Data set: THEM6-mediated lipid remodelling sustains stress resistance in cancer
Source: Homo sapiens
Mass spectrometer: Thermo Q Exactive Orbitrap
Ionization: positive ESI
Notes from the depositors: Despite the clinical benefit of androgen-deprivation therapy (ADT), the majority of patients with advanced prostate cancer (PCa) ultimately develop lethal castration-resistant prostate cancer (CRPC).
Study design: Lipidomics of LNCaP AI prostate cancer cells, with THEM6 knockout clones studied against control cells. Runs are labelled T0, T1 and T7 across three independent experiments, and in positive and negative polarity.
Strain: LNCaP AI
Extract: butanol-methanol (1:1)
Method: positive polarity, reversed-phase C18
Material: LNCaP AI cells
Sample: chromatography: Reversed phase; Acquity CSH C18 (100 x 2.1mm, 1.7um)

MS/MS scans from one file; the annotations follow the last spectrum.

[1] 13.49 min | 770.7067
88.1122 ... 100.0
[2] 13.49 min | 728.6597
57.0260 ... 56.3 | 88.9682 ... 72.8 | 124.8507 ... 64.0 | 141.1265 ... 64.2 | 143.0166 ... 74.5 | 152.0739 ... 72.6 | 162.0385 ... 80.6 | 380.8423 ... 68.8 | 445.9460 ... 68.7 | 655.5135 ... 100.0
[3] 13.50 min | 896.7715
81.0699 ... 4.8 [C6H9+] | 90.9682 ... 4.0 | 95.0860 ... 5.3 [C7H11+] | 346.0650 ... 5.0 | 599.4163 ... 6.4 | 599.5048 ... 100.0 [C39H67O4+] | 607.2733 ... 5.1 | 732.4772 ... 5.3 | 786.2803 ... 4.9
[4] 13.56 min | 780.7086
97.1008 ... 10.0 [C7H13+] | 108.0027 ... 9.1 | 120.0787 ... 9.7 | 120.8763 ... 9.5 | 154.8604 ... 9.6 | 299.2585 ... 9.0 [C18H35O3+] | 495.4416 ... 17.8 [C31H59O4+] | 507.4397 ... 52.6 [C32H59O4+] | 509.4554 ... 100.0 [C32H61O4+] | 521.4569 ... 75.5 [C33H61O4+] | 523.4673 ... 35.3 | 535.4726 ... 80.6 [C34H63O4+] | 537.4896 ... 14.1 [C34H65O4+] | 549.4876 ... 16.8 [C35H65O4+]
[5] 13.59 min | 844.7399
67.0545 ... 13.9 [C5H7+] | 121.1012 ... 30.0 [C9H13+] | 123.1169 ... 15.5 [C9H15+] | 311.2588 ... 20.5 [C19H35O3+] | 313.2734 ... 18.9 [C19H37O3+] | 426.7546 ... 18.1 | 521.4559 ... 74.3 [C33H61O4+] | 545.4559 ... 28.0 [C35H61O4+] | 547.4719 ... 88.5 [C35H63O4+] | 549.4872 ... 22.4 [C35H65O4+] | 573.4861 ... 100.0 [C37H65O4+] | 575.4991 ... 41.8 | 734.5737 ... 23.8
[6] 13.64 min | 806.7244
81.0698 ... 10.2 [C6H9+] | 95.0855 ... 11.2 [C7H11+] | 121.1013 ... 9.9 [C9H13+] | 299.2599 ... 10.9 [C21H33N+•] | 311.2590 ... 12.0 [C19H35O3+] | 507.4396 ... 15.8 [C32H59O4+] | 509.4566 ... 11.1 [C32H61O4+] | 521.4557 ... 21.7 [C33H61O4+] | 533.4583 ... 17.5 [C34H61O4+] | 535.4716 ... 100.0 [C34H63O4+] | 547.4706 ... 22.9 [C35H63O4+] | 549.4869 ... 26.3 [C35H65O4+] | 561.4879 ... 14.0 [C36H65O4+] | 563.5029 ... 11.1 [C36H67O4+]
[7] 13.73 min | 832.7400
65.9166 ... 8.5 | 107.0308 ... 8.5 | 135.1165 ... 12.5 [C10H15+] | 158.0693 ... 10.4 | 181.0173 ... 8.4 | 198.8806 ... 9.1 | 207.9661 ... 9.0 | 280.8717 ... 9.1 | 311.2569 ... 10.4 [C19H35O3+] | 454.1859 ... 9.9 | 535.4697 ... 14.0 | 547.4741 ... 20.4 [C35H63O4+] | 561.4864 ... 100.0 [C36H65O4+]
[8] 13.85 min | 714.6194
51.9419 ... 5.6 | 76.0591 ... 5.9 | 114.1304 ... 6.0 | 135.1163 ... 6.9 [C10H15+] | 147.1162 ... 20.6 [C11H15+] | 161.1324 ... 8.2 [C12H17+] | 211.9093 ... 6.6 | 256.2838 ... 7.5 | 364.0923 ... 6.6 | 369.3524 ... 100.0 [C27H45+] | 542.7075 ... 7.8
[9] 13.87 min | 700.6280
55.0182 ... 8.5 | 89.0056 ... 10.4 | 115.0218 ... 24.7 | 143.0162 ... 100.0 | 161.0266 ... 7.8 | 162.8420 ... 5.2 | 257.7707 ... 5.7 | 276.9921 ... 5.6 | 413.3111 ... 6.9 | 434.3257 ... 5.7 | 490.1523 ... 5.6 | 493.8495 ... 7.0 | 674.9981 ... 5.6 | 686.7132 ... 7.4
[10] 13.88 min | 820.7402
81.0701 ... 8.1 [C6H9+] | 83.0856 ... 6.9 [C6H11+] | 95.0857 ... 8.1 [C7H11+] | 121.1014 ... 8.7 [C9H13+] | 135.1168 ... 7.7 [C10H15+] | 219.2105 ... 8.0 [C16H27+] | 237.2205 ... 9.3 [C16H29O+] | 311.2585 ... 10.1 [C19H35O3+] | 313.2738 ... 13.5 [C19H37O3+] | 521.4568 ... 25.4 [C33H61O4+] | 523.4742 ... 8.0 [C33H63O4+] | 547.4722 ... 32.1 [C35H63O4+] | 549.4877 ... 100.0 [C35H65O4+] | 575.5040 ... 24.8 [C37H67O4+]
[11] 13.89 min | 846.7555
81.0699 ... 10.5 [C6H9+] | 95.0856 ... 11.4 [C7H11+] | 109.1014 ... 8.5 [C8H13+] | 121.1014 ... 12.7 [C9H13+] | 123.1171 ... 7.7 [C9H15+] | 135.1165 ... 10.7 [C10H15+] | 237.2212 ... 12.0 [C16H29O+] | 311.2579 ... 10.8 [C19H35O3+] | 339.2896 ... 16.0 [C21H39O3+] | 547.4730 ... 51.1 [C35H63O4+] | 549.4882 ... 51.2 [C35H65O4+] | 573.4885 ... 19.0 [C37H65O4+] | 575.5038 ... 100.0 [C37H67O4+] | 601.5197 ... 12.7 [C39H69O4+]
[12] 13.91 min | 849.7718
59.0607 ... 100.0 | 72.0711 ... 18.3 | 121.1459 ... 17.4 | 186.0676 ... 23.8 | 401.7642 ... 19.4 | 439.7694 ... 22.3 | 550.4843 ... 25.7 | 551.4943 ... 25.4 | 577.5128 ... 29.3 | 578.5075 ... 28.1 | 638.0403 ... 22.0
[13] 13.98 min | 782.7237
71.0858 ... 11.6 [C5H11+] | 81.0700 ... 13.4 [C6H9+] | 83.0855 ... 6.4 [C6H11+] | 95.0856 ... 19.4 [C7H11+] | 109.1013 ... 13.5 [C8H13+] | 123.1171 ... 5.6 [C9H15+] | 211.2055 ... 10.9 [C14H27O+] | 225.2217 ... 6.6 [C15H29O+] | 239.2373 ... 11.0 [C16H31O+] | 495.4395 ... 13.0 [C31H59O4+] | 509.4571 ... 100.0 [C32H61O4+] | 523.4720 ... 93.1 [C33H63O4+] | 537.4867 ... 90.0 [C34H65O4+] | 551.5052 ... 6.5 [C35H67O4+]
[14] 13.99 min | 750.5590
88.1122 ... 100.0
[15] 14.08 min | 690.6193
135.1173 ... 11.1 [C10H15+] | 147.1165 ... 16.5 [C11H15+] | 161.1323 ... 13.1 [C12H17+] | 175.1477 ... 6.3 [C13H19+] | 203.1791 ... 3.1 | 215.1797 ... 4.2 [C16H23+] | 278.9401 ... 3.0 | 369.3513 ... 100.0 [C27H45+] | 548.6458 ... 3.0
[16] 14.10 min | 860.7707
81.0700 ... 14.2 [C6H9+] | 95.0857 ... 14.4 [C7H11+] | 135.1168 ... 16.8 [C10H15+] | 325.2736 ... 19.7 [C20H37O3+] | 339.2893 ... 18.7 [C21H39O3+] | 393.8328 ... 12.2 | 561.4893 ... 100.0 [C36H65O4+] | 563.5047 ... 24.4 [C36H67O4+] | 575.5033 ... 85.4 [C37H67O4+] | 587.4992 ... 21.3 | 589.5193 ... 94.0 [C38H69O4+] | 603.5318 ... 22.4 | 651.6156 ... 16.5 | 753.4054 ... 13.7
[17] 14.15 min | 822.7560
71.0856 ... 7.1 [C5H11+] | 81.0700 ... 9.3 [C6H9+] | 83.0856 ... 7.8 [C6H11+] | 85.1012 ... 6.3 [C6H13+] | 95.0857 ... 11.9 [C7H11+] | 97.1011 ... 7.1 [C7H13+] | 109.1012 ... 8.8 [C8H13+] | 123.1167 ... 7.3 [C9H15+] | 523.4724 ... 87.5 [C33H63O4+] | 537.4851 ... 7.3 | 549.4880 ... 100.0 [C35H65O4+] | 551.5037 ... 25.1 [C35H67O4+] | 563.5041 ... 9.0 [C36H67O4+] | 577.5190 ... 68.8 [C37H69O4+]
[18] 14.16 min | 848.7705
69.0701 ... 3.5 | 81.0699 ... 4.6 [C6H9+] | 83.0855 ... 4.8 [C6H11+] | 95.0855 ... 6.9 [C7H11+] | 97.1013 ... 3.6 | 109.1014 ... 4.7 [C8H13+] | 121.1011 ... 3.6 | 135.1167 ... 3.5 | 211.2057 ... 3.9 | 265.2523 ... 8.0 [C18H33O+] | 549.4880 ... 100.0 [C35H65O4+] | 575.5034 ... 21.6 [C37H67O4+] | 577.5194 ... 24.1 [C37H69O4+] | 603.5347 ... 31.4 [C39H71O4+]
[19] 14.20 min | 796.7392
57.0702 ... 4.5 [C4H9+] | 71.0856 ... 5.0 [C5H11+] | 85.1014 ... 4.6 [C6H13+] | 95.0855 ... 8.7 [C7H11+] | 109.1012 ... 5.1 [C8H13+] | 211.2060 ... 4.7 [C14H27O+] | 239.2373 ... 7.4 [C16H31O+] | 495.4405 ... 9.6 [C31H59O4+] | 523.4724 ... 100.0 [C33H63O4+] | 537.4880 ... 11.3 [C34H65O4+] | 551.5041 ... 46.6 [C35H67O4+] | 579.5342 ... 5.2 [C37H71O4+]
[20] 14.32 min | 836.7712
81.0699 ... 7.1 [C6H9+] | 83.0855 ... 10.2 [C6H11+] | 95.0856 ... 19.9 [C7H11+] | 97.1010 ... 9.4 [C7H13+] | 109.1014 ... 9.1 [C8H13+] | 537.4878 ... 82.7 [C34H65O4+] | 549.4886 ... 50.2 [C35H65O4+] | 551.5015 ... 10.9 [C35H67O4+] | 563.5042 ... 100.0 [C36H67O4+] | 565.5222 ... 55.5 | 577.5217 ... 58.4 [C37H69O4+] | 591.5327 ... 26.7 [C38H71O4+] | 655.7564 ... 6.7 | 686.4332 ... 7.3

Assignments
1 (770.7067): No confident match or formula.
2 (728.6597): Not annotated.
3 (896.7715): [M+NH4]+ of TG 54:6, C57H98O6 (rule-based lipid annotation).
4 (780.7086): triacylglycerol; TG 45:1; C48H90O6; [M+NH4]+.
5 (844.7399): [M+NH4]+ of TG 50:4, C53H94O6 (rule-based lipid annotation).
6 (806.7244): triacylglycerol; TG 47:2; C50H92O6; [M+NH4]+.
7 (832.7400): Level 3: TG 49:3 | C52H94O6 | [M+NH4]+. Only the total of carbons and double bonds is known.
8 (714.6194): cholesteryl ester; CE 22:6; C49H76O2; [M+NH4]+.
9 (700.6280): Unknown.
10 (820.7402): Level 3: TG 48:2 | C51H94O6 | [M+NH4]+.
11 (846.7555): [M+NH4]+ of TG 50:3, C53H96O6 (rule-based lipid annotation).
12 (849.7718): Unassigned.
13 (782.7237): Lipid: TG 45:0 (C48H92O6, [M+NH4]+).
14 (750.5590): Unknown.
15 (690.6193): [M+NH4]+ of CE 20:4, C47H76O2 (rule-based lipid annotation).
16 (860.7707): [M+NH4]+ of TG 51:3, C54H98O6 (rule-based lipid annotation).
17 (822.7560): Level 3: TG 48:1 | C51H96O6 | [M+NH4]+.
18 (848.7705): triacylglycerol; TG 50:2; C53H98O6; [M+NH4]+.
19 (796.7392): Lipid: TG 46:0 (C49H94O6, [M+NH4]+).
20 (836.7712): Level 3: TG 49:1 | C52H98O6 | [M+NH4]+.
